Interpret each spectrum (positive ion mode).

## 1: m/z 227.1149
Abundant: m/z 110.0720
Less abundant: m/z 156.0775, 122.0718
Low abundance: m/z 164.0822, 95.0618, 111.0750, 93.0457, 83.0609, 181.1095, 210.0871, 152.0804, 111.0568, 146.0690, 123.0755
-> Neutral formula C9H14N4O3 ([M+H]+); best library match Carnosine, SMILES NCCC(O)=NC(Cc1cnc[nH]1)C(=O)O. tR 0.2 min.
Assigned peaks: 181.1095: C8H13N4O+ loss of CH2O2 | 164.0822: C8H10N3O+ loss of CH5NO2 | 156.0775: C6H10N3O2+ loss of C3H5NO | 122.0718: C6H8N3+ loss of C3H7NO3 | 110.0720: C5H8N3+ histidine immonium | 95.0618: C5H7N2+ loss of C4H8N2O3 | 93.0457: C5H5N2+ loss of C4H10N2O3 | 83.0609: C4H7N2+ loss of C5H8N2O3

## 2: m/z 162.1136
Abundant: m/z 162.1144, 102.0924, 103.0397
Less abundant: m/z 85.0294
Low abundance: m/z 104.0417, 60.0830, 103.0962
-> Composition C7H16NO3+; not identified further. tR 0.3 min.
Assigned peaks: 162.1144: C7H16NO3+ (precursor) | 103.0397: C4H7O3+ loss of C3H9N | 102.0924: C5H12NO+ loss of C2H4O2 | 85.0294: C4H5O2+ loss of C3H11NO

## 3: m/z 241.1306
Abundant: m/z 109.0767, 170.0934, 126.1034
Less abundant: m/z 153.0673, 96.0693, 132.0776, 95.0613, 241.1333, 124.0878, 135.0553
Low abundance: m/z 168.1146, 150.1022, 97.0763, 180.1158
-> Anserine, C10H16N4O3, [M+H]+, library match (level 2). SMILES Cn1cncc1CC(NC(=O)CCN)C(=O)O Regioisomers cannot be ruled out by MS2. tR 0.3 min.
Assigned peaks: 241.1333: C10H17N4O3+ (precursor) | 170.0934: C7H12N3O2+ loss of C3H5NO | 168.1146: C8H14N3O+ loss of C2H3NO2 | 153.0673: C7H9N2O2+ loss of C3H8N2O | 135.0553: C7H7N2O+ loss of C3H10N2O2 | 126.1034: C6H12N3+ loss of C4H5NO3 | 124.0878: C6H10N3+ loss of C4H7NO3 | 109.0767: C6H9N2+ loss of C4H8N2O3 | 97.0763: C5H9N2+ loss of C5H8N2O3 | 95.0613: C5H7N2+ loss of C5H10N2O3

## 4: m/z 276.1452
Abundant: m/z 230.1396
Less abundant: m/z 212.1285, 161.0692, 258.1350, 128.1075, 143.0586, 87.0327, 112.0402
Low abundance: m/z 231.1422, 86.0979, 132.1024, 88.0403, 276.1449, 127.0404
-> Composition C12H22NO6+; not identified further. tR 0.4 min.
Assigned peaks: 276.1449: C12H22NO6+ (precursor) | 258.1350: C12H20NO5+ loss of H2O | 230.1396: C11H20NO4+ loss of CH2O2 | 212.1285: C11H18NO3+ loss of CH2O2 + H2O | 132.1024: C6H14NO2+ loss of C6H8O4 | 128.1075: C7H14NO+ loss of C5H8O5 | 127.0404: C6H7O3+ loss of C6H15NO3 | 112.0402: C5H6NO2+ loss of C7H16O4 | 88.0403: C3H6NO2+ loss of C9H16O4 | 86.0979: C5H12N+ loss of C7H10O6

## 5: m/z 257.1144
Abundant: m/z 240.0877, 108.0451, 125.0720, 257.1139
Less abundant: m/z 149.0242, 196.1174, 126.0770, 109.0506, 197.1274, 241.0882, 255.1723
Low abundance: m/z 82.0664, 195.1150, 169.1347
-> Composition C11H17N2O5+; not identified further. tR 0.4 min.
Assigned peaks: 257.1139: C11H17N2O5+ (precursor) | 240.0877: C11H14NO5+ loss of NH3 | 195.1150: C10H15N2O2+ loss of CH2O3 | 169.1347: C9H17N2O+ loss of C2O4 | 149.0242: C8H5O3+ loss of C3H12N2O2 | 125.0720: C6H9N2O+ loss of C5H8O4 | 108.0451: C6H6NO+ loss of C5H11NO4 | 82.0664: C5H8N+ loss of C6H9NO5

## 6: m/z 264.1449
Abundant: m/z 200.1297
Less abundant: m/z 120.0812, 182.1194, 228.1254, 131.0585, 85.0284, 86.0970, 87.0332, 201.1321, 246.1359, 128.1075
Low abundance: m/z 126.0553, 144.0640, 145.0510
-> Likely formula C11H21NO6 ([M+H]+, ion C11H22NO6+). Class: Carboxylic acids and derivatives. tR 0.5 min.
Assigned peaks: 246.1359: C11H20NO5+ loss of H2O | 228.1254: C11H18NO4+ loss of 2 H2O | 200.1297: C10H18NO3+ loss of CH2O2 + H2O | 182.1194: C10H16NO2+ loss of CH6O4 | 145.0510: C6H9O4+ loss of C5H13NO2 | 128.1075: C7H14NO+ loss of C4H8O5 | 126.0553: C6H8NO2+ loss of C5H14O4 | 120.0812: C8H10N+ loss of C3H12O6 | 86.0970: C5H12N+ loss of C6H10O6 | 85.0284: C4H5O2+ loss of C7H17NO4
Structure candidates for C11H21NO6 [M+H]+, most likely first: CC(C)CC(NCC(=O)C(O)C(O)CO)C(=O)O, p=19% | CC(C)CC(NCC1(O)OCC(O)C1O)C(=O)O (in silico), p=16% | none of these, p=65%

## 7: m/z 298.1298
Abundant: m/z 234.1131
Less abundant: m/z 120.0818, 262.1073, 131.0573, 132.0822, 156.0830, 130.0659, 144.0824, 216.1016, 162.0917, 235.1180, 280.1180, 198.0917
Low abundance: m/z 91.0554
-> Likely formula C14H19NO6 ([M+H]+, ion C14H20NO6+). tR 0.6 min.
Assigned peaks: 280.1180: C14H18NO5+ loss of H2O | 262.1073: C14H16NO4+ loss of 2 H2O | 234.1131: C13H16NO3+ loss of CH2O2 + H2O | 198.0917: C13H12NO+ loss of CH8O5 | 162.0917: C10H12NO+ loss of C4H8O5 | 144.0824: C10H10N+ loss of C4H10O6 | 132.0822: C9H10N+ loss of C5H10O6 | 130.0659: C9H8N+ loss of C5H12O6 | 120.0818: C8H10N+ loss of C6H10O6 | 91.0554: C7H7+
Structure candidates for C14H19NO6 [M+H]+, most likely first: O=C(O)C(Cc1ccccc1)NCC1(O)OCC(O)C1O, p=28% | O=CC(NC(Cc1ccccc1)C(=O)O)C(O)C(O)CO (in silico), p=5% | O=C(O)C(Cc1ccccc1)N=CC(O)C(O)C(O)CO (in silico), p=3% | none of these, p=64%

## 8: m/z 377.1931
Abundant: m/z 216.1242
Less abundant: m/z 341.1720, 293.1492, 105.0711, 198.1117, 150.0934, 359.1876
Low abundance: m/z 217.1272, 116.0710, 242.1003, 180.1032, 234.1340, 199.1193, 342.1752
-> Likely formula C16H28N2O8 ([M+H]+, ion C16H29N2O8+). tR 0.7 min.
Assigned peaks: 341.1720: C16H25N2O6+ loss of 2 H2O | 234.1340: C10H20NO5+ loss of C6H9NO3 | 216.1242: C10H18NO4+ loss of C6H11NO4 | 180.1032: C10H14NO2+ loss of C6H15NO6 | 116.0710: C5H10NO2+ | 105.0711: C8H9+
Structure candidates for C16H28N2O8 [M+H]+, most likely first: CC(C)C(NCC(=O)C(O)C(O)C(O)CO)C(=O)N1CCCC1C(=O)O (in silico), p=14% | none of these, p=86%

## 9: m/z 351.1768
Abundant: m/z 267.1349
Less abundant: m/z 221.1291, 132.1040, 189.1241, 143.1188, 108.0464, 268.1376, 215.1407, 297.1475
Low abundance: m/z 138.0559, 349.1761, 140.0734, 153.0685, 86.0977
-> Likely formula C14H26N2O8 ([M+H]+, ion C14H27N2O8+). Class: Carboxylic acids and derivatives. tR 0.7 min.
Assigned peaks: 297.1475: C14H21N2O5+ loss of 3 H2O | 267.1349: C13H19N2O4+ loss of CH8O4 | 221.1291: C12H17N2O2+ loss of C2H10O6 | 215.1407: C10H19N2O3+ loss of C4H8O5 | 189.1241: C8H17N2O3+ loss of C6H10O5 | 143.1188: C7H15N2O+ | 138.0559: C7H8NO2+ | 86.0977: C5H12N+

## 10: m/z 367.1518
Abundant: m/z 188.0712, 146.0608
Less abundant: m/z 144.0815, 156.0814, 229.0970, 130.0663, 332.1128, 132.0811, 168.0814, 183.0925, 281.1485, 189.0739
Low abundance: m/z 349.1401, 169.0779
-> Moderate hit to 1-beta-D-Glucopyranosyl-L-tryptophan, NC(Cc1cn(C2OC(CO)C(O)C(O)C2O)c2ccccc12)C(=O)O; C17H22N2O7 as [M+H]+. The formula is firmer than the structure. tR 0.8 min.
Assigned peaks: 332.1128: C17H18NO6+ loss of H2O + NH3 | 229.0970: C10H15NO5+• | 188.0712: C11H10NO2+ loss of C6H13NO5 | 183.0925: C12H11N2+ loss of C5H12O7 | 169.0779: C11H9N2+ loss of C6H14O7 | 168.0814: C12H10N+ loss of C5H13NO7 | 156.0814: C11H10N+ | 146.0608: C9H8NO+ | 144.0815: C10H10N+ | 132.0811: C9H10N+ | 130.0663: C9H8N+

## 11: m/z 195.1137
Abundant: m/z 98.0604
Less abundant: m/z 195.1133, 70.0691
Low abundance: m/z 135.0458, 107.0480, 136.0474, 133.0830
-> Composition C10H15N2O2+; not identified further. tR 0.9 min.
Assigned peaks: 195.1133: C10H15N2O2+ (precursor) | 135.0458: C8H7O2+ loss of C2H8N2 | 98.0604: C5H8NO+ loss of C5H7NO

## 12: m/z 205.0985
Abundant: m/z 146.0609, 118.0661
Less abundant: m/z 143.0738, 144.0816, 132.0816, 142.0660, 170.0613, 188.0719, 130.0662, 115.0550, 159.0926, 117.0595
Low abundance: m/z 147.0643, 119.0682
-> Neutral formula C11H12N2O2 ([M+H]+); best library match Tryptophan, SMILES NC(Cc1c[nH]c2ccccc12)C(=O)O. Regioisomers cannot be ruled out by MS2. tR 0.9 min.
Assigned peaks: 188.0719: C11H10NO2+ loss of NH3 | 170.0613: C11H8NO+ loss of H2O + NH3 | 159.0926: C10H11N2+ tryptophan immonium | 146.0609: C9H8NO+ loss of C2H5NO | 144.0816: C10H10N+ loss of CH3NO2 | 143.0738: C10H9N+• | 142.0660: C10H8N+ loss of CH5NO2 | 132.0816: C9H10N+ loss of C2H3NO2 | 130.0662: C9H8N+ indolylmethyl (quinolinium) | 118.0661: C8H8N+ loss of C3H5NO2 | 115.0550: C9H7+ loss of C2H6N2O2

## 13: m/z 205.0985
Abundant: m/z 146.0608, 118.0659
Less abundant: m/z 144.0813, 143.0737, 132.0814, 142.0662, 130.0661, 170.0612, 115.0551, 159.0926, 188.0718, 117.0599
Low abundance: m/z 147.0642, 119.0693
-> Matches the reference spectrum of Tryptophan. Formula C11H12N2O2, ion [M+H]+, structure NC(Cc1c[nH]c2ccccc12)C(=O)O. tR 0.9 min.
Assigned peaks: 188.0718: C11H10NO2+ loss of NH3 | 170.0612: C11H8NO+ loss of H2O + NH3 | 159.0926: C10H11N2+ tryptophan immonium | 146.0608: C9H8NO+ loss of C2H5NO | 144.0813: C10H10N+ loss of CH3NO2 | 143.0737: C10H9N+• | 142.0662: C10H8N+ loss of CH5NO2 | 132.0814: C9H10N+ loss of C2H3NO2 | 130.0661: C9H8N+ indolylmethyl (quinolinium) | 118.0659: C8H8N+ loss of C3H5NO2 | 115.0551: C9H7+ loss of C2H6N2O2

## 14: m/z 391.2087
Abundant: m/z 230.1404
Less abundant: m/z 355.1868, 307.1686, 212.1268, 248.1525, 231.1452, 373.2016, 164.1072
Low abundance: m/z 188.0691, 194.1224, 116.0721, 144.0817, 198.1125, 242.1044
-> Likely formula C17H30N2O8 ([M+H]+, ion C17H31N2O8+). Class: Carboxylic acids and derivatives. tR 1.0 min.
Assigned peaks: 373.2016: C17H29N2O7+ loss of H2O | 355.1868: C17H27N2O6+ loss of 2 H2O | 307.1686: C16H23N2O4+ loss of CH8O4 | 248.1525: C14H20N2O2+• | 242.1044: C11H16NO5+ loss of C6H15NO3 | 230.1404: C11H20NO4+ loss of C6H11NO4 | 198.1125: C10H16NO3+ loss of C7H15NO5 | 164.1072: C10H14NO+ | 144.0817: C10H10N+ | 116.0721: C5H10NO2+
Structure candidates for C17H30N2O8 [M+H]+, most likely first: CC(C)CC(NCC(=O)C(O)C(O)C(O)CO)C(=O)N1CCCC1C(=O)O (in silico), p=17% | CCC(C)C(NCC(=O)C(O)C(O)C(O)CO)C(=O)N1CCCC1C(=O)O (in silico), p=3% | none of these, p=80%

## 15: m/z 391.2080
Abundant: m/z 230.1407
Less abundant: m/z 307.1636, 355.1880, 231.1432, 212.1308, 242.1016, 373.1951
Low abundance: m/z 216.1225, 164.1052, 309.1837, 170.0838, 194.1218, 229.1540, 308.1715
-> Likely formula C17H30N2O8 ([M+H]+, ion C17H31N2O8+). tR 1.6 min.
Assigned peaks: 355.1880: C17H27N2O6+ loss of 2 H2O | 309.1837: C16H25N2O4+ loss of CH6O4 | 308.1715: C13H26NO7+ loss of C4H5NO | 230.1407: C11H20NO4+ loss of C6H11NO4 | 212.1308: C14H16N2+•
Structure candidates for C17H30N2O8 [M+H]+, most likely first: CC(C)CC(NCC(=O)C(O)C(O)C(O)CO)C(=O)N1CCCC1C(=O)O (in silico), p=17% | CCC(C)C(NCC(=O)C(O)C(O)C(O)CO)C(=O)N1CCCC1C(=O)O (in silico), p=3% | none of these, p=80%

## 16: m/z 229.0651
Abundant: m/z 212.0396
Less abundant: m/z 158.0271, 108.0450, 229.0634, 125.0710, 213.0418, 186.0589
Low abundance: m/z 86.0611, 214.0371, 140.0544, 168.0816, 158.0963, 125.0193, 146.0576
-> Likely formula C9H12N2O3S ([M+H]+, ion C9H13N2O3S+). tR 2.0 min.
Assigned peaks: 229.0634: C9H13N2O3S+ (precursor) | 212.0396: C9H10NO3S+ loss of NH3 | 186.0589: C8H12NO2S+ loss of HNCO | 158.0271: C6H8NO2S+ loss of C3H5NO | 140.0544: C7H10NS+ loss of C2H3NO3 | 125.0710: C6H9N2O+ loss of C3H4O2S | 108.0450: C6H6NO+ loss of C3H7NO2S | 86.0611: C4H8NO+ loss of C5H5NO2S

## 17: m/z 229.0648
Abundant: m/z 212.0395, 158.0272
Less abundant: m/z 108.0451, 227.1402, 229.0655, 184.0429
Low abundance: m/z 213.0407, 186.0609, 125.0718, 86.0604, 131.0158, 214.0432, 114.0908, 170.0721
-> Likely formula C9H12N2O3S ([M+H]+, ion C9H13N2O3S+). tR 2.1 min.
Assigned peaks: 229.0655: C9H13N2O3S+ (precursor) | 212.0395: C9H10NO3S+ loss of NH3 | 184.0429: C8H10NO2S+ loss of CH3NO | 158.0272: C6H8NO2S+ loss of C3H5NO | 125.0718: C6H9N2O+ loss of C3H4O2S | 108.0451: C6H6NO+ loss of C3H7NO2S | 86.0604: C4H8NO+ loss of C5H5NO2S

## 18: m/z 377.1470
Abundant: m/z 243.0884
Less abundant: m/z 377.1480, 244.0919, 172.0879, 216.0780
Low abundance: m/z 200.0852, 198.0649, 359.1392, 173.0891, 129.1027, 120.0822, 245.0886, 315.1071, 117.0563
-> Level 3: C17H20N4O6 | [M+H]+ | Riboflavin or isomer | Cc1cc2nc3c(=O)[nH]c(=O)nc-3n(CC(O)C(O)C(O)CO)c2cc1C. tR 3.3 min.
Assigned peaks: 377.1480: C17H21N4O6+ (precursor) | 359.1392: C17H19N4O5+ loss of H2O | 172.0879: C10H10N3+ | 117.0563: C5H9O3+

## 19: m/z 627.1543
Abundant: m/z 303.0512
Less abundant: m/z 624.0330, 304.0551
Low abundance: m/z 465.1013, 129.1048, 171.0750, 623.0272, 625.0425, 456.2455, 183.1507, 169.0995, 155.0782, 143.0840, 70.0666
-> Composition C27H31O17+; not identified further. tR 3.6 min.
Assigned peaks: 303.0512: C15H11O7+
Structure candidates, most likely first: Delphinidin 3,5-diglucoside, OCC1OC(Oc2cc3c(OC4OC(CO)C(O)C(O)C4O)cc(O)cc3[o+]c2-c2cc(O)c(O)c(O)c2)C(O)C(O)C1O as [M]+, p=18% | q-Gal-glu, O=c1c(OC2OC(CO)C(O)C(O)C2O)c(-c2ccc(O)c(O)c2)oc2cc(OC3OC(CO)C(O)C(O)C3O)cc(O)c12 as [M+H]+, p=8% | none of these, p=74%

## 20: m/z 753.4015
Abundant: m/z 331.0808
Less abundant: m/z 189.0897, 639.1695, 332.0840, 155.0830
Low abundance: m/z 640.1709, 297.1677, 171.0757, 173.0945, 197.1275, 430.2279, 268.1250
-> Unassigned. tR 3.9 min.

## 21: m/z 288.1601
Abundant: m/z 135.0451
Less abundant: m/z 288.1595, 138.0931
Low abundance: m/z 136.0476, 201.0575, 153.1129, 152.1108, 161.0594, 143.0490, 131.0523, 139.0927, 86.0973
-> Level 2: Piperanine | C17H21NO3 | [M+H]+ | O=C(C=CCCc1ccc2c(c1)OCO2)N1CCCCC1. tR 6.0 min.
Assigned peaks: 288.1595: C17H22NO3+ (precursor) | 138.0931: C8H12NO+ loss of C9H10O2 | 135.0451: C8H7O2+ methylenedioxybenzyl or methoxybenzoyl

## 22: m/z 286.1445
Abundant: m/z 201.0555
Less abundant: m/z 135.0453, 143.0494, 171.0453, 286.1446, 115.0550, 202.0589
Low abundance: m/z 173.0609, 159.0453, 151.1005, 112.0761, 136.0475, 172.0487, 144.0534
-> [M+H]+, C17H19NO3, O=C(C=CC=Cc1ccc2c(c1)OCO2)N1CCCCC1, Piperine [level 2]. tR 6.0 min.
Assigned peaks: 286.1446: C17H20NO3+ (precursor) | 201.0555: C12H9O3+ loss of C5H11N | 173.0609: C11H9O2+ loss of C6H11NO | 171.0453: C11H7O2+ loss of C6H13NO | 159.0453: C10H7O2+ loss of C7H13NO | 143.0494: C10H7O+ loss of C7H13NO2 | 135.0453: C8H7O2+ loss of C9H13NO | 115.0550: C9H7+ loss of C8H13NO3 | 112.0761: C6H10NO+ loss of C11H10O2

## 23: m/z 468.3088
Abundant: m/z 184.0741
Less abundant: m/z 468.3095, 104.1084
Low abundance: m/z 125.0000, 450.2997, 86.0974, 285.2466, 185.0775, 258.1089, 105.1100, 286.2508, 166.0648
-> [M+H]+ of LPC 14:0, C22H46NO7P (rule-based lipid annotation). tR 6.4 min.
Assigned peaks: 468.3095: C22H47NO7P+ (precursor) | 450.2997: C22H45NO6P+ loss of H2O | 184.0741: C5H15NO4P+ | 125.0000: C2H6O4P+ | 104.1084: C5H14NO+ | 86.0974: C5H12N+

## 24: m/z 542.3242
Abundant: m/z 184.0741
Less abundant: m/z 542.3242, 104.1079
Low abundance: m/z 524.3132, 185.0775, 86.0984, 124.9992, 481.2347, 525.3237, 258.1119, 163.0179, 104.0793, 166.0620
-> lysophosphatidylcholine; LPC 20:5; C28H48NO7P; [M+H]+. tR 6.6 min.
Assigned peaks: 542.3242: C28H49NO7P+ (precursor) | 184.0741: C5H15NO4P+ | 104.1079: C5H14NO+

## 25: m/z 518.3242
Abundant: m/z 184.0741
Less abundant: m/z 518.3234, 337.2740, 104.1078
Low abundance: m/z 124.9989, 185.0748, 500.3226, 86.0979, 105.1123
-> Fragments are those of a lysophosphatidylcholine. Mass fits LPC 18:3, C26H48NO7P, as [M+H]+. tR 6.6 min.
Assigned peaks: 518.3234: C26H49NO7P+ (precursor) | 337.2740: C21H37O3+ loss of C5H12NO4P | 184.0741: C5H15NO4P+ | 104.1078: C5H14NO+

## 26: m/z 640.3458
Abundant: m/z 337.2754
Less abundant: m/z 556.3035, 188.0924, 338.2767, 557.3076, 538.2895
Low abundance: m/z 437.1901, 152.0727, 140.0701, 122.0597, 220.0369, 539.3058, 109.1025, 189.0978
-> Likely formula C29H54NO12P ([M+H]+, ion C29H55NO12P+). tR 6.7 min.
Assigned peaks: 337.2754: C21H37O3+ | 220.0369: C7H11NO5P+ | 188.0924: C8H14NO4+ | 122.0597: C7H8NO+ | 109.1025: C8H13+
Structure candidates for C29H54NO12P [M+H]+, most likely first: CCCCCC=CCC=CCCCCCCCC(=O)OCC(O)COP(=O)(O)OCCNCC1(O)OCC(O)C(O)C1O, p=44% | CCCCCC=CCC=CCCCCCCCC(=O)OC(CO)COP(=O)(O)OCCNCC1(O)OCC(O)C(O)C1O, p=27% | Hexosyl LPE 18:2, CCCCCC=CCC=CCCCCCCCC(=O)OC(CO)COP(=O)(O)OCCNC1OC(CO)C(O)C(O)C1O, p=6% | none of these, p=23%

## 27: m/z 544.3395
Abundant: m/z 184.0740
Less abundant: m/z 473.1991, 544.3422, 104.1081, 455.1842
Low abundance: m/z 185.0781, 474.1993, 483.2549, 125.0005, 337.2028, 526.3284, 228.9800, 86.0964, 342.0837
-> Lipid: LPC 20:4 (C28H50NO7P, [M+H]+). The chain is known only by its carbons and double bonds. tR 6.9 min.
Assigned peaks: 544.3422: C28H51NO7P+ (precursor) | 184.0740: C5H15NO4P+ | 125.0005: C2H6O4P+ | 104.1081: C5H14NO+

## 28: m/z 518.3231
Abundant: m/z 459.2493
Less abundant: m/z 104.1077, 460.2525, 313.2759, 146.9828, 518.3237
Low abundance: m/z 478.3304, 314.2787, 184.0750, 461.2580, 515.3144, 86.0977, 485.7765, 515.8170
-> [M+Na]+ of C24H50NO7P. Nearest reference: LPC 16:0; the fit is partial. Branching and the place of the chain on the backbone are not determined. tR 7.0 min.
Assigned peaks: 459.2493: C21H41NaO7P+ loss of C3H9N | 313.2759: C19H37O3+ | 146.9828: C2H5NaO4P+ | 104.1077: C5H14NO+ | 86.0977: C5H12N+

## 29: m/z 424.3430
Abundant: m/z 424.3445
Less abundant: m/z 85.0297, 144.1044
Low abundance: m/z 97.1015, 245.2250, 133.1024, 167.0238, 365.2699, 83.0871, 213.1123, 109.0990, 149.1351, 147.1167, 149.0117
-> Lipid CAR 18:2 (C25H46NO4, [M]+); chains and positions are not fixed. tR 7.2 min.
Assigned peaks: 424.3445: C25H46NO4+ (precursor) | 365.2699: C22H37O4+ loss of C3H9N | 213.1123: C11H17O4+ | 147.1167: C11H15+ | 133.1024: C10H13+ | 97.1015: C7H13+ | 85.0297: C4H5O2+

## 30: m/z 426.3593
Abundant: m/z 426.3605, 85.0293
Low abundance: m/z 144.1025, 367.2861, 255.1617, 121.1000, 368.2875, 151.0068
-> Fragments are those of a acylcarnitine. Mass fits CAR 18:1, C25H47NO4, as [M+H]+. tR 7.6 min.
Assigned peaks: 426.3605: C25H48NO4+ (precursor) | 367.2861: C22H39O4+ loss of C3H9N | 255.1617: C14H23O4+ loss of C11H25N | 144.1025: C7H14NO2+ | 85.0293: C4H5O2+

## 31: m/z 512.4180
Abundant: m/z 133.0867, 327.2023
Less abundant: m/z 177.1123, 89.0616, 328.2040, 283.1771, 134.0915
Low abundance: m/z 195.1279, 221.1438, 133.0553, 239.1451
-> Likely formula C26H54O8 ([M+NH4]+, ion C26H58NO8+). tR 7.8 min.
Assigned peaks: 327.2023: C14H31O8+ loss of C12H27N | 283.1771: C12H27O7+ | 177.1123: C8H17O4+ | 133.0867: C6H13O3+
Structure candidates for C26H54O8 [M+NH4]+, most likely first: Dodecylheptaglycol, CCCCCCCCCCCCOCCOCCOCCOCCOCCOCCOCCO, p=38% | CCCCCCCCCCC(C)OCCOCCOCCOCCOCCOCCOCCO (in silico), p=4% | CCCCCCCC(CCCC)OCCOCCOCCOCCOCCOCCOCCO, p=4% | none of these, p=54%

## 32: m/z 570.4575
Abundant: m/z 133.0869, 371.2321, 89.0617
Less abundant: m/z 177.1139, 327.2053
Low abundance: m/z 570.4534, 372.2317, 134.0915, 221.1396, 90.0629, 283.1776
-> Likely formula C29H60O9 ([M+NH4]+, ion C29H64NO9+). tR 8.1 min.
Assigned peaks: 371.2321: C16H35O9+ loss of C13H29N | 327.2053: C14H31O8+ | 283.1776: C12H27O7+ | 221.1396: C10H21O5+ | 177.1139: C8H17O4+ | 133.0869: C6H13O3+
Structure candidates for C29H60O9 [M+NH4]+, most likely first: CCCCCCCCCCCC(C)OCCOCCOCCOCCOCCOCCOCCOCCO, p=26% | CCCCCCCCCCCCCOCCOCCOCCOCCOCCOCCOCCOCCO, p=14% | CCCCCCCCCCC(CC)OCCOCCOCCOCCOCCOCCOCCOCCO (in silico), p=4% | CCCCCCC(CCCCCC)OCCOCCOCCOCCOCCOCCOCCOCCO (in silico), p=3% | none of these, p=53%

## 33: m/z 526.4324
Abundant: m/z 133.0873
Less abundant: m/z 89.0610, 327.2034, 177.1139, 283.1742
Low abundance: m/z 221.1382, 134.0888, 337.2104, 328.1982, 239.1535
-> Likely formula C27H56O8 ([M+NH4]+, ion C27H60NO8+). tR 8.2 min.
Assigned peaks: 328.1982: C13H30NO8+ loss of C14H30 | 327.2034: C14H31O8+ loss of C13H29N
Structure candidates for C27H56O8 [M+NH4]+, most likely first: CCCCCCCCCCCCCOCCOCCOCCOCCOCCOCCOCCO, p=19% | CCCCCCCCCCCC(C)OCCOCCOCCOCCOCCOCCOCCO (in silico), p=10% | none of these, p=71%

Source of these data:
Source given for the study: food metagenome
Instrument: maXis
Material: food
Extract: ethanol-water
Method: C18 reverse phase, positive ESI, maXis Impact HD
Project: GFOP - Food - Plate1-26;28
Repository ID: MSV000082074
